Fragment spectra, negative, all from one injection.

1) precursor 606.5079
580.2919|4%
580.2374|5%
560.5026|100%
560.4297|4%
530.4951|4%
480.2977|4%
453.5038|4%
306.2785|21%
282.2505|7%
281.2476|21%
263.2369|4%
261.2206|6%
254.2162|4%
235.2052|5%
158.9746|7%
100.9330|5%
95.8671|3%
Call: Composition C37H68NO5-; not identified further. Observed at 7.0 min. Energy setting: 35.
Fragment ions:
- 560.5026 C36H66NO3-
- 306.2785 C20H36NO-
- 281.2476 C18H33O2-
- 261.2206 C18H29O-
- 235.2052 C16H27O-

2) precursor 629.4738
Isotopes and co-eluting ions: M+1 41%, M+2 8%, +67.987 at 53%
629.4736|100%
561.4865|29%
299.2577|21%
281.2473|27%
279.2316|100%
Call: Composition C37H66NaO6-; not identified further. This ion alone may not settle the call. Observed at 7.1 min. Energy setting: 35.
Fragment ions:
- 629.4736 C37H66NaO6- precursor
- 299.2577 C18H35O3-

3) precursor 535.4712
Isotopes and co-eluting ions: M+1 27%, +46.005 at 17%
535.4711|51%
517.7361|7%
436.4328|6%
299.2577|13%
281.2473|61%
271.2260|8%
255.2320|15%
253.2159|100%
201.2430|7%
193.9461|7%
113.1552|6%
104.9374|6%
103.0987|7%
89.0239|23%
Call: Composition C34H63O4-; not identified further. Observed at 7.1 min. Energy setting: 35.
Fragment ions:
- 535.4711 C34H63O4- precursor
- 299.2577 C18H35O3-
- 281.2473 C18H33O2-
- 271.2260 C16H31O3-
- 255.2320 C16H31O2-
- 253.2159 C16H29O2-
- 89.0239 C3H5O3-

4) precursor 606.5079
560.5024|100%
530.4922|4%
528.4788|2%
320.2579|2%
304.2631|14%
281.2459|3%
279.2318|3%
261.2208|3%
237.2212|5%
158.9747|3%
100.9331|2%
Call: Composition C37H68NO5-; not identified further. Observed at 7.1 min. Energy setting: 35.
Fragment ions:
- 560.5024 C36H66NO3-
- 304.2631 C20H34NO-
- 237.2212 C16H29O-

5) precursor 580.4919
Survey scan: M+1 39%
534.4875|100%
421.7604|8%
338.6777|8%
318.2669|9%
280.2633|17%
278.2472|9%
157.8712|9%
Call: Composition C35H66NO5-; not identified further. Observed at 7.1 min. Energy setting: 35.
Fragment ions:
- 534.4875 C34H64NO3-
- 280.2633 C18H34NO-
- 278.2472 C18H32NO-

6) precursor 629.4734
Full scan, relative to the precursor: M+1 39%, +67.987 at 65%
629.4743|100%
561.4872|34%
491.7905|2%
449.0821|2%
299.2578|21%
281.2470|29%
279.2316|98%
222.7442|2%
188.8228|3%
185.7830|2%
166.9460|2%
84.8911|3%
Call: Composition C37H66NaO6-; not identified further. This ion alone may not settle the call. Observed at 7.1 min. Energy setting: 35.
Fragment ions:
- 629.4743 C37H66NaO6- precursor
- 299.2578 C18H35O3-

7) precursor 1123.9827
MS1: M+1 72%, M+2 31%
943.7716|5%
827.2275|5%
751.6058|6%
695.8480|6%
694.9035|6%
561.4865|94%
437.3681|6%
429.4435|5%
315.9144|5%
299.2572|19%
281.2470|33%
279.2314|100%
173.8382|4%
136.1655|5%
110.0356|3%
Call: Composition C72H131O8-; not identified further. Observed at 7.1 min. Energy setting: 35.
Fragment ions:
- 751.6058 C45H83O8-
- 429.4435 C31H57-
- 299.2572 C18H35O3-
- 281.2470 C18H33O2-
- 279.2314 C18H31O2-

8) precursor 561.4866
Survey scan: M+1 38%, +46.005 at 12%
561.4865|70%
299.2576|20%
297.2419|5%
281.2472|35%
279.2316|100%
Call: Composition C36H65O4-; not identified further. Observed at 7.2 min. Energy setting: 35.
Fragment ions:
- 561.4865 C36H65O4- precursor
- 299.2576 C18H35O3-
- 297.2419 C18H33O3-
- 281.2472 C18H33O2-
- 279.2316 C18H31O2-

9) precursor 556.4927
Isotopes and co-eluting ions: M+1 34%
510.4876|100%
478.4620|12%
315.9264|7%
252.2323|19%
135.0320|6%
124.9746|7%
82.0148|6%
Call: Composition C33H66NO5-; not identified further. Observed at 7.2 min. Energy setting: 35.
Fragment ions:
- 510.4876 C32H64NO3-
- 478.4620 C31H60NO2-
- 252.2323 C16H30NO-

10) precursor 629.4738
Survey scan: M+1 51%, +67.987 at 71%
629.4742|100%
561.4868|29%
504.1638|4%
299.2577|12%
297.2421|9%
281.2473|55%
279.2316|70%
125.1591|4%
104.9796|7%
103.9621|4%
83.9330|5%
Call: Composition C37H66NaO6-; not identified further. This ion alone may not settle the call. Observed at 7.2 min. Energy setting: 35.
Fragment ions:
- 629.4742 C37H66NaO6- precursor
- 299.2577 C18H35O3-

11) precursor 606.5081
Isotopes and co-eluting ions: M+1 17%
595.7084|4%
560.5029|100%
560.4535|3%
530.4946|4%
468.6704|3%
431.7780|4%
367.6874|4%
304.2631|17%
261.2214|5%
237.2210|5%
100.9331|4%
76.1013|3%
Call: Composition C37H68NO5-; not identified further. Observed at 7.2 min. Energy setting: 35.
Fragment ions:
- 560.5029 C36H66NO3-
- 530.4946 C35H64NO2-
- 304.2631 C20H34NO-
- 261.2214 C18H29O-
- 237.2210 C16H29O-

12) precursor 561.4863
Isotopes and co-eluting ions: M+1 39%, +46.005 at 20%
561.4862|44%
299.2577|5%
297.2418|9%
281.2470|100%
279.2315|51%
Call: Composition C36H65O4-; not identified further. Observed at 7.2 min. Energy setting: 35.
Fragment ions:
- 561.4862 C36H65O4- precursor
- 299.2577 C18H35O3-
- 297.2418 C18H33O3-
- 281.2470 C18H33O2-
- 279.2315 C18H31O2-

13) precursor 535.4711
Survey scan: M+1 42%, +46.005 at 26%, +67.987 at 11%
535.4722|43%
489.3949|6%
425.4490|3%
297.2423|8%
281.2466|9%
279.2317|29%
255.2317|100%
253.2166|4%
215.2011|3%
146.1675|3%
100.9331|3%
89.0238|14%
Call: Composition C34H63O4-; not identified further. Observed at 7.2 min. Energy setting: 35.
Fragment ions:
- 535.4722 C34H63O4- precursor
- 297.2423 C18H33O3-
- 281.2466 C18H33O2-
- 279.2317 C18H31O2-
- 255.2317 C16H31O2-
- 89.0238 C3H5O3-

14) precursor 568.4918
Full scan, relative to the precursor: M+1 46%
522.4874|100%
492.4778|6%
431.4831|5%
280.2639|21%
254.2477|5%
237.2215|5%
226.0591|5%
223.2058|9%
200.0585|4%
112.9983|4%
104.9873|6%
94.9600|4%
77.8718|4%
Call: Composition C34H66NO5-; not identified further. Observed at 7.2 min. Energy setting: 35.
Fragment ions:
- 522.4874 C33H64NO3-
- 492.4778 C32H62NO2-
- 280.2639 C18H34NO-
- 254.2477 C16H32NO-
- 237.2215 C16H29O-
- 223.2058 C15H27O-

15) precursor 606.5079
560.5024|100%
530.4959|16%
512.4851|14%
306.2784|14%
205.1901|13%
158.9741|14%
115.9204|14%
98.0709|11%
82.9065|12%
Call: Composition C37H68NO5-; not identified further. Observed at 7.2 min. Energy setting: 35.
Fragment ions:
- 560.5024 C36H66NO3-
- 530.4959 C35H64NO2-
- 512.4851 C35H62NO-
- 306.2784 C20H36NO-

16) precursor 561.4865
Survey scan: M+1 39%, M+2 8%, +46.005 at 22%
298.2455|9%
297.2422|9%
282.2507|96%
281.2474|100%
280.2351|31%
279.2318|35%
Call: Composition C36H65O4-; not identified further. Observed at 7.3 min. Energy setting: 35.
Fragment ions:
- 297.2422 C18H33O3-
- 281.2474 C18H33O2-
- 279.2318 C18H31O2-

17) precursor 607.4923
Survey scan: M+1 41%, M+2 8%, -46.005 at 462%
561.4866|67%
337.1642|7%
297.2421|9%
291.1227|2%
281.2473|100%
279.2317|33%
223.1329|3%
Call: Composition C37H67O6-; not identified further. Observed at 7.3 min. Energy setting: 35.
Fragment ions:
- 561.4866 C36H65O4-
- 297.2421 C18H33O3-
- 281.2473 C18H33O2-
- 279.2317 C18H31O2-

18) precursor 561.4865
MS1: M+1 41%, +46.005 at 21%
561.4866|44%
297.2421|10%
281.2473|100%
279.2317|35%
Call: Composition C36H65O4-; not identified further. Observed at 7.3 min. Energy setting: 35.
Fragment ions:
- 561.4866 C36H65O4- precursor
- 297.2421 C18H33O3-
- 281.2473 C18H33O2-
- 279.2317 C18H31O2-

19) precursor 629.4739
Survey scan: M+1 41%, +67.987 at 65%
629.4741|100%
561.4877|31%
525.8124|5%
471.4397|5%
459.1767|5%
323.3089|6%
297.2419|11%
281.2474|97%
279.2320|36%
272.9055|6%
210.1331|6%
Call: Composition C37H66NaO6-; not identified further. This ion alone may not settle the call. Observed at 7.3 min. Energy setting: 35.
Fragment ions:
- 629.4741 C37H66NaO6- precursor
- 471.4397 C29H59O4-

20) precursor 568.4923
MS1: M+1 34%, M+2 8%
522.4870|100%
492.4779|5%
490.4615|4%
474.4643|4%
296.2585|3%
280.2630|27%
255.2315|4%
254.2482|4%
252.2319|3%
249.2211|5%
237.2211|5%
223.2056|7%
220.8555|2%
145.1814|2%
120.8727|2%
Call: Composition C34H66NO5-; not identified further. Likely class: Sphingolipids. Observed at 7.3 min. Energy setting: 35.
Fragment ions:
- 522.4870 C33H64NO3-
- 492.4779 C32H62NO2-
- 280.2630 C18H34NO-
- 249.2211 C17H29O-
- 237.2211 C16H29O-
- 223.2056 C15H27O-

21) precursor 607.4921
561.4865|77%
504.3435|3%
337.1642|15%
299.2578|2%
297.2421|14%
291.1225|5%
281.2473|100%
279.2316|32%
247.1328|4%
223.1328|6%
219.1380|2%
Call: Composition C37H67O6-; not identified further. Likely class: Fatty Acyls. Observed at 7.4 min. Energy setting: 35.
Fragment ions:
- 561.4865 C36H65O4-
- 297.2421 C18H33O3-
- 281.2473 C18H33O2-
- 279.2316 C18H31O2-
- 223.1328 C13H19O3-

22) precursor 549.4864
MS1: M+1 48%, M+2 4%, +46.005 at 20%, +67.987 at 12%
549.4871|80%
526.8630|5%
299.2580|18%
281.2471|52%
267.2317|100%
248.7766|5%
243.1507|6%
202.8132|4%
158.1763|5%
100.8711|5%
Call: Composition C35H65O4-; not identified further. Likely class: Fatty Acyls. Observed at 7.4 min. Energy setting: 35.
Fragment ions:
- 549.4871 C35H65O4- precursor
- 299.2580 C18H35O3-
- 281.2471 C18H33O2-
- 267.2317 C17H31O2-

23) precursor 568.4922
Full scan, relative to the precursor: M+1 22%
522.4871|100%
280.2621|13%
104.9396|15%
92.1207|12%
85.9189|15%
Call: Composition C34H66NO5-; not identified further. Observed at 7.4 min. Energy setting: 35.
Fragment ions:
- 522.4871 C33H64NO3-
- 280.2621 C18H34NO-

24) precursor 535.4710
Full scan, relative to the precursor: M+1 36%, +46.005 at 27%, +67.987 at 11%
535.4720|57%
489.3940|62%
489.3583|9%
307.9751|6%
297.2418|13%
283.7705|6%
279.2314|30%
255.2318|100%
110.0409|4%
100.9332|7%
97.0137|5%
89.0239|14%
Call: Composition C34H63O4-; not identified further. Observed at 7.4 min. Energy setting: 35.
Fragment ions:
- 535.4720 C34H63O4- precursor
- 297.2418 C18H33O3-
- 279.2314 C18H31O2-
- 255.2318 C16H31O2-
- 89.0239 C3H5O3-

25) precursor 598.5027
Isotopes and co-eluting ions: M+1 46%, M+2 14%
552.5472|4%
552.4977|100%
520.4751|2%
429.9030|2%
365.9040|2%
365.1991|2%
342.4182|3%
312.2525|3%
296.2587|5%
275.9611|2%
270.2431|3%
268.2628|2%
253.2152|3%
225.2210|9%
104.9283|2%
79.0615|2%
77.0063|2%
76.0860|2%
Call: Composition C35H68NO6-; not identified further. Likely class: Sphingolipids. Observed at 7.4 min. Energy setting: 35.
Fragment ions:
- 552.4977 C34H66NO4-
- 296.2587 C18H34NO2-
- 225.2210 C15H29O-

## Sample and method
Species: Homo sapiens
MS platform: Obitrap ID-X Tribrid
This injection: decomposition stage: Skeletonised; time: 872 days post-mortem; material: tibial bone; clinical group: deceased body donor; method: HILIC, negative ESI, metabolomics
Title: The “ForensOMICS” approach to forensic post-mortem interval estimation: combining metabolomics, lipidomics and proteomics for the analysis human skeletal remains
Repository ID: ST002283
